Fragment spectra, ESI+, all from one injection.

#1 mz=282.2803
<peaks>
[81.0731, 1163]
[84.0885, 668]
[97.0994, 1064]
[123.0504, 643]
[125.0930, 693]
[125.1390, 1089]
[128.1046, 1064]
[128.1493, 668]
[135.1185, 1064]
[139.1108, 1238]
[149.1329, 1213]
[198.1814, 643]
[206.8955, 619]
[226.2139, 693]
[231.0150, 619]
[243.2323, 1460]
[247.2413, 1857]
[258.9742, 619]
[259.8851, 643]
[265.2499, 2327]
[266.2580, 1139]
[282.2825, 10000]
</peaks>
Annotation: Not annotated. tR 10.1 min.

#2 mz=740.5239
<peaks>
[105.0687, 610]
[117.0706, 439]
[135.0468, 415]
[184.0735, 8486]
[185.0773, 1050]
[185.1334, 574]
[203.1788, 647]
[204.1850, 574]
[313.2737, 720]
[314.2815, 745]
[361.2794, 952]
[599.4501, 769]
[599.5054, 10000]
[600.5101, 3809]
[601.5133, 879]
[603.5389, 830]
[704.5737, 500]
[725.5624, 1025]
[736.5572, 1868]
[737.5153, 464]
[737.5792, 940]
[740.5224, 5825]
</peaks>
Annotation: The ion is C41H75NO8P+. Likely class: Glycerophospholipids. (p = 1.00). tR 10.4 min.
Assigned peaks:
  740.5224 C41H75NO8P+ precursor
  603.5389 C39H71O4+
  599.5054 C39H67O4+
  313.2737 C19H37O3+
  185.1334 C14H17+
  184.0735 C5H15NO4P+
  117.0706 C9H9+

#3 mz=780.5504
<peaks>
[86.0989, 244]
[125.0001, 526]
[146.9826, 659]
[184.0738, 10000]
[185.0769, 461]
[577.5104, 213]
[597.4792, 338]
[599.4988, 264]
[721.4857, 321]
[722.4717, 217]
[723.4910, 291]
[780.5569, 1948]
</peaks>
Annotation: Ion C44H79NO8P+, likely [M+H]+ of C44H78NO8P; structure open. Likely class: Glycerophospholipids. (p = 0.97). tR 10.5 min.
Assigned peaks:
  780.5569 C44H79NO8P+ precursor
  184.0738 C5H15NO4P+
  125.0001 C2H6O4P+

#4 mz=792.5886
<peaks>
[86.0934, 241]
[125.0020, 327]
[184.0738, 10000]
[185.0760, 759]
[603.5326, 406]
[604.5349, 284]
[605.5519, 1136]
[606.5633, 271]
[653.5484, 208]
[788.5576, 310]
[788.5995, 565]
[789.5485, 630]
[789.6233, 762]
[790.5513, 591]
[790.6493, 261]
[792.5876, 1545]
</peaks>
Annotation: [M+H]+ of PC O-38:6, C46H82NO7P (rule-based lipid annotation). tR 10.6 min.
Assigned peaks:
  792.5876 C46H83NO7P+ precursor
  605.5519 C39H73O4+
  184.0738 C5H15NO4P+

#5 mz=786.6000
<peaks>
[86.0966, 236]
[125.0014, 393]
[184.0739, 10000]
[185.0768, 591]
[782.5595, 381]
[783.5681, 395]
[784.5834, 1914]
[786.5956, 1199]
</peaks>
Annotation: Level 3: PC 36:2 | C44H84NO8P | [M+H]+. tR 10.7 min.
Assigned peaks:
  786.5956 C44H85NO8P+ precursor
  184.0739 C5H15NO4P+

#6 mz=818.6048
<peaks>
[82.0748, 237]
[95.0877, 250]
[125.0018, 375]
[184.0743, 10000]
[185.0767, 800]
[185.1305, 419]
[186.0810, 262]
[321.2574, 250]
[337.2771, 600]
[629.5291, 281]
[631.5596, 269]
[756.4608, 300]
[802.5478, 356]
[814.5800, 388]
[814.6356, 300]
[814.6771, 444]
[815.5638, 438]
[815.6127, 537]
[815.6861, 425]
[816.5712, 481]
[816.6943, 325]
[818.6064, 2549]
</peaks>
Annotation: Lipid: PC O-40:7 (C48H84NO7P, [M+H]+). Only the total of carbons and double bonds is known. tR 10.9 min.
Assigned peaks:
  818.6064 C48H85NO7P+ precursor
  337.2771 C21H37O3+
  184.0743 C5H15NO4P+

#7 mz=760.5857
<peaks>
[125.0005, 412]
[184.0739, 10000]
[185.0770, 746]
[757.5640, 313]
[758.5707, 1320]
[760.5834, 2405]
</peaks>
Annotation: PC 34:1, C42H82NO8P, [M+H]+; phosphatidylcholine by its class-specific fragments. Sum composition; the individual chains are not resolved. tR 11.0 min.
Assigned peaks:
  760.5834 C42H83NO8P+ precursor
  184.0739 C5H15NO4P+
  125.0005 C2H6O4P+

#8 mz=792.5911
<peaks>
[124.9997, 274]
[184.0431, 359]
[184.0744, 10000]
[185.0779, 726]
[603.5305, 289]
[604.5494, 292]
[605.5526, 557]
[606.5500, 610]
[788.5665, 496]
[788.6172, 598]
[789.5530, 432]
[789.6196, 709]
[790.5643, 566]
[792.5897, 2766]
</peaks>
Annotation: Lipid: PC O-38:6 (C46H82NO7P, [M+H]+). Only the total of carbons and double bonds is known. tR 11.1 min.
Assigned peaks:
  792.5897 C46H83NO7P+ precursor
  606.5500 C38H72NO4+
  605.5526 C39H73O4+
  184.0744 C5H15NO4P+

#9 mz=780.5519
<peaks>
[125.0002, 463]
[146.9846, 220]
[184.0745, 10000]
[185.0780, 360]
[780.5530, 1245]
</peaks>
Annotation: Ion C44H79NO8P+, likely [M+H]+ of C44H78NO8P; structure open. Likely class: Glycerophospholipids. (p = 0.99). tR 11.2 min.
Assigned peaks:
  184.0745 C5H15NO4P+
  125.0002 C2H6O4P+

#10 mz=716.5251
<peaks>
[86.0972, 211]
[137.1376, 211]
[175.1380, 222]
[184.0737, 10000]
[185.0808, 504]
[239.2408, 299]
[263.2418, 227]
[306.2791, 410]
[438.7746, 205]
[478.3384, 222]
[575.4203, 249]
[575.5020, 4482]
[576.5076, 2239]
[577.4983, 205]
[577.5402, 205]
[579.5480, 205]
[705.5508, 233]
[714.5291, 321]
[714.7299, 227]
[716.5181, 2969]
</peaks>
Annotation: The ion is C39H75NO8P+. Likely class: Glycerophospholipids. (p = 1.00). tR 11.4 min.
Assigned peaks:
  716.5181 C39H75NO8P+ precursor
  306.2791 C20H36NO+
  185.0808 C9H13O4+
  184.0737 C5H15NO4P+

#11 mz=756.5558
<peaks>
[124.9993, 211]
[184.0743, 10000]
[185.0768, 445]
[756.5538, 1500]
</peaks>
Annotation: Lipid: PC 34:3 (C42H78NO8P, [M+H]+). tR 11.5 min.
Assigned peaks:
  184.0743 C5H15NO4P+

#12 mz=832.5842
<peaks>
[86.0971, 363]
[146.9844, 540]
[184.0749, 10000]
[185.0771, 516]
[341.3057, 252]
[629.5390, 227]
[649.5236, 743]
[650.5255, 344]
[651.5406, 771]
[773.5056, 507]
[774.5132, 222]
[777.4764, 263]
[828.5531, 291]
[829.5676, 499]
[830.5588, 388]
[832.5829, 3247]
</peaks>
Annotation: Ion C48H83NO8P+, likely [M+H]+ of C48H82NO8P; structure open. Likely class: Glycerophospholipids. (p = 0.94). tR 11.5 min.
Assigned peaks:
  832.5829 C48H83NO8P+ precursor
  184.0749 C5H15NO4P+
  146.9844 C4H4O4P+

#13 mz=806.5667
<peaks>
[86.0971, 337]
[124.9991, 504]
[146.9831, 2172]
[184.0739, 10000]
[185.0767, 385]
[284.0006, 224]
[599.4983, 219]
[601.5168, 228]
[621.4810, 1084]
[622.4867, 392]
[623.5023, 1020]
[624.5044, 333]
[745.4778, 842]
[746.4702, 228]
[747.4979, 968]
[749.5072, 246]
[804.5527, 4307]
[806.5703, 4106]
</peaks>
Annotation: Ion C46H81NO8P+, likely [M+H]+ of C46H80NO8P; structure open. Likely class: Glycerophospholipids. (p = 0.93). tR 11.5 min.
Assigned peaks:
  806.5703 C46H81NO8P+ precursor
  747.4979 C43H72O8P+
  621.4810 C40H63NO4+•
  184.0739 C5H15NO4P+

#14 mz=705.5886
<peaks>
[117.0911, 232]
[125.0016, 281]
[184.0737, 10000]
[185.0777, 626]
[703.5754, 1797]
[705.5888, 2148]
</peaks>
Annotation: Fragments are those of a sphingomyelin. Mass fits SM 34:0;O2, C39H81N2O6P, as [M+H]+. Sum composition; the individual chains are not resolved. tR 11.6 min.
Assigned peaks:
  705.5888 C39H82N2O6P+ precursor
  184.0737 C5H15NO4P+

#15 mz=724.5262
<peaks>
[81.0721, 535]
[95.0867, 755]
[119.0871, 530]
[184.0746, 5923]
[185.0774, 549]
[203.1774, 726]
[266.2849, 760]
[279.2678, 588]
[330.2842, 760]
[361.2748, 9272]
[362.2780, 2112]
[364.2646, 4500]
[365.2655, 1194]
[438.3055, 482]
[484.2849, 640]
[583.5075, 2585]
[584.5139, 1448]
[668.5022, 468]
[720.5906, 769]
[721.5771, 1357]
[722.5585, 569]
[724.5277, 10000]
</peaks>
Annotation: The ion is C41H75NO7P+. Likely class: Glycerophospholipids. (p = 0.99). tR 11.6 min.
Assigned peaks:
  724.5277 C41H75NO7P+ precursor
  668.5022 C38H71NO6P+
  583.5075 C39H67O3+
  484.2849 C25H43NO6P+
  361.2748 C23H37O3+
  279.2678 C19H35O+
  266.2849 C18H36N+
  184.0746 C5H15NO4P+
  95.0867 C7H11+

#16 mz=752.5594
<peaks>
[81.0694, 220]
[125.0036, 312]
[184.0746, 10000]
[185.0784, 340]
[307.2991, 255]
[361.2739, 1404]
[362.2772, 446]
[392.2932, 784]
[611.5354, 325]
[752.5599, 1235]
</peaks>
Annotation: The ion is C43H79NO7P+. Likely class: Glycerophospholipids. (p = 0.95). tR 11.6 min.
Assigned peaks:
  752.5599 C43H79NO7P+ precursor
  392.2932 C20H43NO4P+
  361.2739 C23H37O3+
  184.0746 C5H15NO4P+

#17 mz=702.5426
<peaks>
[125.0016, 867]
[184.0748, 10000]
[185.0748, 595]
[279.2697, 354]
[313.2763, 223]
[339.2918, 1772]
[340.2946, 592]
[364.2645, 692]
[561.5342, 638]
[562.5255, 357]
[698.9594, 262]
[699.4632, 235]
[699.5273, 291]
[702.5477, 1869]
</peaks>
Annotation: The ion is C39H77NO7P+. Likely class: Glycerophospholipids. (p = 0.96). tR 11.9 min.
Assigned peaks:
  702.5477 C39H77NO7P+ precursor
  339.2918 C21H39O3+
  184.0748 C5H15NO4P+

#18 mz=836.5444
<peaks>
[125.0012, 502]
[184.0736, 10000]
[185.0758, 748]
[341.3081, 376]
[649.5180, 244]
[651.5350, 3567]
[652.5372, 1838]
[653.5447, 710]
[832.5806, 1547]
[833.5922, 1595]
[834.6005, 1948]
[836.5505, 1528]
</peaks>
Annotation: Fragments are those of a phosphatidylserine. Mass fits PS 40:6, C46H78NO10P, as [M+H]+. Only the total of carbons and double bonds is known. tR 12.0 min.

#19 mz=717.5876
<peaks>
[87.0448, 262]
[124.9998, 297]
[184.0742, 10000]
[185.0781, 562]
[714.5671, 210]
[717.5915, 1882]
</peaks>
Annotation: Lipid: SM 35:1;O2 (C40H81N2O6P, [M+H]+). tR 12.0 min.
Assigned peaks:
  717.5915 C40H82N2O6P+ precursor
  184.0742 C5H15NO4P+

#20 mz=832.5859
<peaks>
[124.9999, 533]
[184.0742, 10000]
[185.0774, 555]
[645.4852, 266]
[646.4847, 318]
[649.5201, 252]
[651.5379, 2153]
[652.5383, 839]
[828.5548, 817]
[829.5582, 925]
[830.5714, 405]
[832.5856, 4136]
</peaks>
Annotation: Level 3: PC 40:7 | C48H82NO8P | [M+H]+. tR 12.0 min.
Assigned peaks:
  832.5856 C48H83NO8P+ precursor
  184.0742 C5H15NO4P+
  124.9999 C2H6O4P+

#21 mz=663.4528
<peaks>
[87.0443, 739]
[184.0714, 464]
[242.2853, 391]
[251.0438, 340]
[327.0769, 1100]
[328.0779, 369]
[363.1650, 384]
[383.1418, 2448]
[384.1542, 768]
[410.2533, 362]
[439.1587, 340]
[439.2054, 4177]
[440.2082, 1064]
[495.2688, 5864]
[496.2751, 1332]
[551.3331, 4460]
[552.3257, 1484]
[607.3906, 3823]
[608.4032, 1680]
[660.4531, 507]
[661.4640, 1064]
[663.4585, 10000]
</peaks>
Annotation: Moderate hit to Tris(2,4-di-tert-butylphenyl)phosphate, CC(C)(C)c1ccc(OP(=O)(Oc2ccc(C(C)(C)C)cc2C(C)(C)C)Oc2ccc(C(C)(C)C)cc2C(C)(C)C)c(C(C)(C)C)c1; C42H63O4P as [M+H]+. The formula is firmer than the structure. Compound class: Organic acids and derivatives > Organic phosphoric acids and derivatives. tR 12.2 min.
Assigned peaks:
  663.4585 C42H64O4P+ precursor
  607.3906 C38H56O4P+
  551.3331 C34H48O4P+
  495.2688 C30H40O4P+
  439.2054 C26H32O4P+
  383.1418 C22H24O4P+

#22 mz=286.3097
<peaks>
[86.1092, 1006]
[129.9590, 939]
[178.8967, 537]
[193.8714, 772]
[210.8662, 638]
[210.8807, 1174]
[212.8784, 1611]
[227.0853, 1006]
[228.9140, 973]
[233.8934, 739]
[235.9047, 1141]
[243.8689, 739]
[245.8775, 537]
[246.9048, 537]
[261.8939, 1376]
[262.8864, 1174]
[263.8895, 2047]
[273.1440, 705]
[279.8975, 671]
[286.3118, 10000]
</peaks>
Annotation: No confident match or formula. tR 12.5 min.

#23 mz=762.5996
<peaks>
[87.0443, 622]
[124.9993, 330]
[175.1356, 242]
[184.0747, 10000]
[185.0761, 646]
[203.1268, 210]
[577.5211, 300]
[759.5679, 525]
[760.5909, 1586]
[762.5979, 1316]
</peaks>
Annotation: PC 34:0, C42H84NO8P, [M+H]+; phosphatidylcholine by its class-specific fragments. Only the total of carbons and double bonds is known. tR 12.6 min.
Assigned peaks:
  762.5979 C42H85NO8P+ precursor
  184.0747 C5H15NO4P+
  87.0443 C4H7O2+

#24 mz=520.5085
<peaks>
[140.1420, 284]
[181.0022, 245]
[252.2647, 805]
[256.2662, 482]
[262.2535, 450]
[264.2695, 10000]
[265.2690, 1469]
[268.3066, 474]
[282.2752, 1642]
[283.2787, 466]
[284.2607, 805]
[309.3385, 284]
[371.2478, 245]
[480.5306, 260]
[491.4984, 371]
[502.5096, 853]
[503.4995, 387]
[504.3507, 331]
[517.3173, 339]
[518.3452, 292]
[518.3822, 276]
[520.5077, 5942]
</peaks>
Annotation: Level 3: Cer 18:1;O2/16:0 | C34H67NO3 | [M+H-H2O]+. Double-bond positions are not determined. tR 12.7 min.
Assigned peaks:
  520.5077 C34H66NO2+ precursor
  284.2607 C17H34NO2+
  264.2695 C18H34N+
  262.2535 C18H32N+
  256.2662 C16H34NO+

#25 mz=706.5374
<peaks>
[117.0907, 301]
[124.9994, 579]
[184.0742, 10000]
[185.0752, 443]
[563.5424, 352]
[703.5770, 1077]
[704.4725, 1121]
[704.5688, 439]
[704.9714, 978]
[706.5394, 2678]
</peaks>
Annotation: PC 30:0, C38H76NO8P, [M+H]+; phosphatidylcholine by its class-specific fragments. tR 12.7 min.
Assigned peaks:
  706.5394 C38H77NO8P+ precursor
  184.0742 C5H15NO4P+
  124.9994 C2H6O4P+

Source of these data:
Species: Mus musculus
MS platform: maXis
Sample metadata: material: placenta; treatment: control with PIC
Study: CalTech murine model autism study
Accession: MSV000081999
